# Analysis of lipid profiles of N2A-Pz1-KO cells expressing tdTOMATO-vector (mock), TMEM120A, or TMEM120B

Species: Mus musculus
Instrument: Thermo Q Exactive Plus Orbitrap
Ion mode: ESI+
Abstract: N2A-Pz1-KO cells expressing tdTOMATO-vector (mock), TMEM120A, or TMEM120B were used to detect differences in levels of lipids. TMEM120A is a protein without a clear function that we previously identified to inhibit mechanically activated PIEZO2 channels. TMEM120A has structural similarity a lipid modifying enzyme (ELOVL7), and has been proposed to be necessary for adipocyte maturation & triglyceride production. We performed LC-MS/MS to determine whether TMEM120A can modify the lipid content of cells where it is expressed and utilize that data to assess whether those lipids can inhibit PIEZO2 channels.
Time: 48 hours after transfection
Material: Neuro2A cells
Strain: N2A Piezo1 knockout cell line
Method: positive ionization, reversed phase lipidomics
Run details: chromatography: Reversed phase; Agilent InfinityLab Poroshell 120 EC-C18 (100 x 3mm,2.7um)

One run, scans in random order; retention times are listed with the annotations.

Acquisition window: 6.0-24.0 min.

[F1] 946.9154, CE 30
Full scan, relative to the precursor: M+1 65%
67.055 | 7 C5H7+; 69.071 | 26 C5H9+; 71.086 | 100 C5H11+; 71.970 | 15; 81.070 | 16 C6H9+; 83.086 | 26 C6H11+; 85.102 | 84 C6H13+; 95.086 | 18 C7H11+; 97.037 | 5; 97.102 | 25 C7H13+; 99.117 | 13 C7H15+; 109.102 | 11 C8H13+; 111.117 | 8 C8H15+; 113.133 | 5 C8H17+; 563.539 | 76; 565.555 | 17 C37H73O3+; 589.551 | 8; 591.570 | 69; 593.583 | 9; 617.584 | 6; 619.602 | 65; 645.618 | 12 C43H81O3+; 647.633 | 73; 659.597 | 17; 661.611 | 12; 673.649 | 19 C45H85O3+; 675.663 | 6; 687.628 | 32
Assignment: Tentative composition C61H120NO5+. Retention 18.93 min.

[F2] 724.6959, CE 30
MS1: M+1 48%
81.070 | 8 C6H9+; 83.086 | 8 C6H11+; 95.086 | 16 C7H11+; 97.039 | 11; 109.101 | 12 C8H13+; 135.117 | 18 C10H15+; 147.117 | 22 C11H15+; 149.132 | 11 C11H17+; 161.132 | 20 C12H17+; 175.148 | 9 C13H19+; 223.127 | 9; 300.814 | 8; 369.351 | 100 C27H45+
Assignment: CE 22:1, C49H86O2, [M+NH4]+; cholesteryl ester by its class-specific fragments. The chain is known only by its carbons and double bonds. Retention 18.56 min.

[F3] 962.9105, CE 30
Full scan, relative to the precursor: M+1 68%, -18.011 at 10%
67.055 | 15 C5H7+; 69.071 | 20 C5H9+; 71.086 | 31 C5H11+; 81.070 | 33 C6H9+; 83.086 | 26 C6H11+; 85.102 | 26 C6H13+; 88.112 | 8 C5H14N+; 95.086 | 47 C7H11+; 97.035 | 6; 97.102 | 22 C7H13+; 109.101 | 26 C8H13+; 111.117 | 9 C8H15+; 121.101 | 9 C9H13+; 123.117 | 14 C9H15+; 137.133 | 6 C10H17+; 265.252 | 6 C18H33O+; 549.486 | 24; 551.502 | 16; 577.518 | 90; 579.534 | 20; 605.549 | 15; 633.581 | 11; 635.597 | 13; 661.612 | 44; 663.627 | 94; 689.643 | 100; 691.658 | 12; 717.675 | 24
Assignment: [M+NH4]+ of TG 58:1, C61H116O6 (rule-based lipid annotation). Retention 18.59 min.

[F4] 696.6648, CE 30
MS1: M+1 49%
57.071 | 5 C4H9+; 69.071 | 6 C5H9+; 81.070 | 10 C6H9+; 83.086 | 6 C6H11+; 95.086 | 12 C7H11+; 97.034 | 6; 97.040 | 4; 97.102 | 4; 102.128 | 4; 109.102 | 11 C8H13+; 119.086 | 5 C9H11+; 121.101 | 7 C9H13+; 123.117 | 4; 135.117 | 14 C10H15+; 147.117 | 20 C11H15+; 149.132 | 6 C11H17+; 161.132 | 19 C12H17+; 175.148 | 8 C13H19+; 179.180 | 4 C13H23+; 189.164 | 6 C14H21+; 203.179 | 5 C15H23+; 215.179 | 6 C16H23+; 229.196 | 4 C17H25+; 233.227 | 6 C17H29+; 243.210 | 4 C18H27+; 273.256 | 5; 287.273 | 5; 369.351 | 100
Assignment: Fragments are those of a cholesteryl ester. Mass fits CE 20:1, C47H82O2, as [M+NH4]+. Retention 17.97 min.

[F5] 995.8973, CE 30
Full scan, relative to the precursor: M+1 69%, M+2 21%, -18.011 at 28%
83.087 | 3 C6H11+; 85.102 | 3 C6H13+; 95.086 | 2 C7H11+; 97.038 | 3; 109.102 | 3 C8H13+; 270.988 | 2; 326.148 | 2; 403.045 | 2; 579.537 | 3 C37H71O4+; 605.550 | 2 C37H74NaO4+; 713.637 | 3; 739.656 | 3; 995.895 | 100 C63H120NaO6+ precursor
Assignment: Tentative composition C63H120NaO6+. Retention 19.05 min.

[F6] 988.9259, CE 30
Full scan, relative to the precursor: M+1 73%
69.071 | 15 C5H9+; 71.086 | 10 C5H11+; 81.070 | 23 C6H9+; 83.086 | 17 C6H11+; 85.102 | 9 C6H13+; 93.070 | 5 C7H9+; 95.086 | 31 C7H11+; 97.102 | 15 C7H13+; 107.086 | 4; 109.101 | 15 C8H13+; 111.117 | 7 C8H15+; 121.101 | 8 C9H13+; 123.117 | 8 C9H15+; 135.117 | 9 C10H15+; 149.132 | 5 C11H17+; 265.252 | 6; 575.502 | 5; 577.517 | 23; 603.534 | 37; 605.550 | 26; 631.562 | 4; 633.582 | 5 C41H77O4+; 661.610 | 13; 687.626 | 22; 689.643 | 100; 715.658 | 25; 717.672 | 9; 743.684 | 4
Assignment: triacylglycerol; TG 60:2; C63H118O6; [M+NH4]+. Sum composition; the individual chains are not resolved. Retention 18.64 min.

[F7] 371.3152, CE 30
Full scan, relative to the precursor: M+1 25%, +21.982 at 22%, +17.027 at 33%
55.055 | 8 C4H7+; 57.071 | 21 C4H9+; 67.055 | 10; 71.086 | 36 C5H11+; 83.050 | 9 C5H7O+; 88.113 | 8; 95.086 | 6; 97.039 | 12; 101.060 | 49 C5H9O2+; 105.034 | 16; 106.037 | 7; 109.101 | 44; 110.105 | 21; 111.044 | 69 C6H7O2+; 123.044 | 13; 129.055 | 100 C6H9O3+; 147.065 | 76 C6H11O4+; 148.120 | 7; 162.136 | 8; 232.140 | 6; 297.716 | 6
Assignment: [M+H]+ of C22H42O4. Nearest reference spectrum Di(2-ethylhexyl) adipate, O=C(CCCCC(=O)OCC(CC)CCCC)OCC(CC)CCCC; the fit is partial, so an isomer is as likely. Retention 18.60 min.

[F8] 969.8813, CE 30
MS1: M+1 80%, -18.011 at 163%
71.086 | 2 C5H11+; 81.070 | 3 C6H9+; 97.035 | 4; 251.053 | 3; 263.106 | 2; 291.700 | 2; 355.324 | 3; 573.487 | 4 C35H66NaO4+; 579.535 | 3; 686.797 | 3; 691.662 | 4 C45H87O4+; 699.480 | 3; 713.642 | 5 C45H86NaO4+; 969.880 | 100 C61H118NaO6+ precursor
Assignment: Tentative composition C61H118NaO6+. Retention 19.02 min.

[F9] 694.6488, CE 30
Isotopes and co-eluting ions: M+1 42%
81.070 | 16 C6H9+; 83.086 | 6 C6H11+; 93.070 | 8 C7H9+; 94.075 | 6; 95.086 | 10 C7H11+; 97.038 | 12; 109.101 | 15 C8H13+; 121.101 | 6 C9H13+; 123.117 | 7 C9H15+; 125.150 | 5; 135.117 | 18 C10H15+; 147.117 | 22 C11H15+; 149.132 | 6 C11H17+; 159.186 | 6; 161.133 | 17 C12H17+; 189.164 | 7 C14H21+; 203.180 | 7 C15H23+; 204.041 | 7; 257.225 | 8; 369.351 | 100 C27H45+; 394.215 | 6; 397.381 | 6; 406.043 | 7; 518.303 | 7; 526.849 | 7; 586.995 | 8
Assignment: Lipid: CE 20:2 (C47H80O2, [M+NH4]+). Retention 17.67 min.

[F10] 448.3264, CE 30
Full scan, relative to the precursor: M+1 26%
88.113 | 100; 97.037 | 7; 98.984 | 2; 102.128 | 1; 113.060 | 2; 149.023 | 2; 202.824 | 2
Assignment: The ion is best explained as C23H46NO7+. Retention 17.80 min.

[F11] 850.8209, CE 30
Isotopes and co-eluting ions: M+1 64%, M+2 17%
67.055 | 9 C5H7+; 69.070 | 20 C5H9+; 71.086 | 100 C5H11+; 81.071 | 15 C6H9+; 83.086 | 24 C6H11+; 85.102 | 72 C6H13+; 95.086 | 23 C7H11+; 97.036 | 32; 97.102 | 25 C7H13+; 99.117 | 7 C7H15+; 109.101 | 19 C8H13+; 111.117 | 5 C8H15+; 113.132 | 4 C8H17+; 123.117 | 7 C9H15+; 161.971 | 5; 176.225 | 5; 332.816 | 5; 371.423 | 6; 537.522 | 31; 549.520 | 9; 551.546 | 34; 563.530 | 20; 567.373 | 5; 577.558 | 67 C38H73O3+; 579.558 | 5; 591.558 | 12; 605.577 | 21; 700.288 | 5
Assignment: Ion formula C54H108NO5+; adduct and structure open. Class: Glycerolipids. Estimated probability 0.92. Retention 17.54 min.

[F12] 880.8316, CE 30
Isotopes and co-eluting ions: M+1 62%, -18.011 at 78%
67.055 | 6 C5H7+; 69.071 | 5 C5H9+; 71.086 | 21 C5H11+; 81.070 | 13 C6H9+; 83.086 | 10 C6H11+; 85.102 | 15 C6H13+; 88.113 | 5 C5H14N+; 95.086 | 19 C7H11+; 97.040 | 1; 97.101 | 7 C7H13+; 99.117 | 1; 109.101 | 11 C8H13+; 111.117 | 3; 123.117 | 6 C9H15+; 125.133 | 1; 137.132 | 2; 151.148 | 2; 211.206 | 1; 239.236 | 4; 267.267 | 3; 341.305 | 1; 495.443 | 4; 523.471 | 4; 551.503 | 19; 579.534 | 100; 607.565 | 67; 635.596 | 10; 663.632 | 1
Assignment: Level 3: TG 52:0 | C55H106O6 | [M+NH4]+. Retention 17.59 min.

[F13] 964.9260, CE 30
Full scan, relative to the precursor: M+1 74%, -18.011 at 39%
67.055 | 8 C5H7+; 69.071 | 9 C5H9+; 71.086 | 25 C5H11+; 71.973 | 11; 81.070 | 21 C6H9+; 83.086 | 15 C6H11+; 85.102 | 21 C6H13+; 88.112 | 4; 95.086 | 29 C7H11+; 97.038 | 3; 97.102 | 11 C7H13+; 99.117 | 2; 109.101 | 20 C8H13+; 111.117 | 5 C8H15+; 123.117 | 8 C9H15+; 137.132 | 3; 165.163 | 2; 239.237 | 5 C16H31O+; 348.981 | 2; 442.472 | 2; 523.471 | 5; 551.503 | 60 C35H67O4+; 579.533 | 52; 607.563 | 4; 635.595 | 7; 663.627 | 51; 691.658 | 100; 719.687 | 15
Assignment: triacylglycerol; TG 58:0; C61H118O6; [M+NH4]+. Retention 19.13 min.

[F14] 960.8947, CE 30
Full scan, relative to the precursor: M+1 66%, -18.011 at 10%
67.055 | 18 C5H7+; 69.071 | 21 C5H9+; 71.086 | 15 C5H11+; 81.070 | 32 C6H9+; 83.086 | 28 C6H11+; 85.102 | 11 C6H13+; 88.113 | 7 C5H14N+; 95.086 | 38 C7H11+; 97.102 | 23 C7H13+; 109.101 | 22 C8H13+; 121.101 | 11 C9H13+; 123.117 | 12 C9H15+; 135.117 | 12 C10H15+; 137.133 | 6 C10H17+; 265.251 | 8; 549.488 | 13 C35H65O4+; 575.503 | 15; 577.518 | 46; 603.533 | 13; 605.551 | 24 C39H73O4+; 631.565 | 13; 633.582 | 31 C41H77O4+; 635.599 | 6 C41H79O4+; 659.596 | 29; 661.612 | 100; 687.627 | 46; 689.642 | 25; 715.660 | 9 C47H87O4+
Assignment: triacylglycerol; TG 58:2; C61H114O6; [M+NH4]+. Only the total of carbons and double bonds is known. Retention 18.16 min.

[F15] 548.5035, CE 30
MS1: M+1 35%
57.071 | 9 C4H9+; 61.902 | 7; 71.086 | 7 C5H11+; 97.037 | 14; 102.128 | 31; 107.049 | 97 C7H7O+; 121.065 | 7 C8H9O+; 129.904 | 6; 140.099 | 6; 149.059 | 100 C9H9O2+; 163.112 | 15 C11H15O+; 167.070 | 31 C9H11O3+; 335.249 | 6; 364.690 | 8; 419.350 | 15; 504.138 | 7; 527.644 | 8
Assignment: Ion formula C35H66NO3+; adduct and structure open. Class: Fatty Acyls. Estimated probability 0.99. Retention 18.92 min.

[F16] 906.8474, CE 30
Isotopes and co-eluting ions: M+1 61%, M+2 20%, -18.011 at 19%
67.055 | 10 C5H7+; 69.071 | 9 C5H9+; 71.086 | 17 C5H11+; 81.070 | 19 C6H9+; 83.086 | 13 C6H11+; 85.102 | 11 C6H13+; 88.113 | 4 C5H14N+; 95.086 | 24 C7H11+; 97.102 | 13 C7H13+; 109.101 | 13 C8H13+; 111.117 | 6 C8H15+; 121.101 | 6 C9H13+; 123.117 | 7 C9H15+; 135.117 | 4 C10H15+; 137.132 | 3; 265.253 | 3; 267.268 | 3; 521.456 | 3; 523.471 | 5; 549.488 | 5 C35H65O4+; 551.504 | 7 C35H67O4+; 577.518 | 21; 579.534 | 25; 605.549 | 100; 607.565 | 48; 633.581 | 49; 635.596 | 5; 661.612 | 12
Assignment: Lipid: TG 54:1 (C57H108O6, [M+NH4]+). Retention 17.68 min.

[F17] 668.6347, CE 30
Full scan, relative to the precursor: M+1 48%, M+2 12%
69.071 | 5 C5H9+; 71.086 | 5 C5H11+; 81.070 | 7 C6H9+; 83.086 | 6 C6H11+; 95.086 | 11 C7H11+; 97.034 | 6; 97.102 | 5 C7H13+; 107.086 | 4 C8H11+; 109.101 | 11 C8H13+; 111.117 | 5 C8H15+; 119.086 | 4; 121.101 | 6 C9H13+; 123.117 | 4 C9H15+; 133.101 | 5 C10H13+; 135.117 | 14 C10H15+; 147.117 | 21 C11H15+; 149.132 | 8 C11H17+; 161.132 | 17 C12H17+; 175.148 | 10 C13H19+; 189.164 | 5 C14H21+; 203.179 | 4 C15H23+; 215.178 | 5; 217.195 | 3; 229.195 | 4; 243.210 | 6; 259.241 | 4; 287.272 | 4; 369.351 | 100
Assignment: cholesteryl ester; CE 18:1; C45H78O2; [M+NH4]+. Retention 17.60 min.
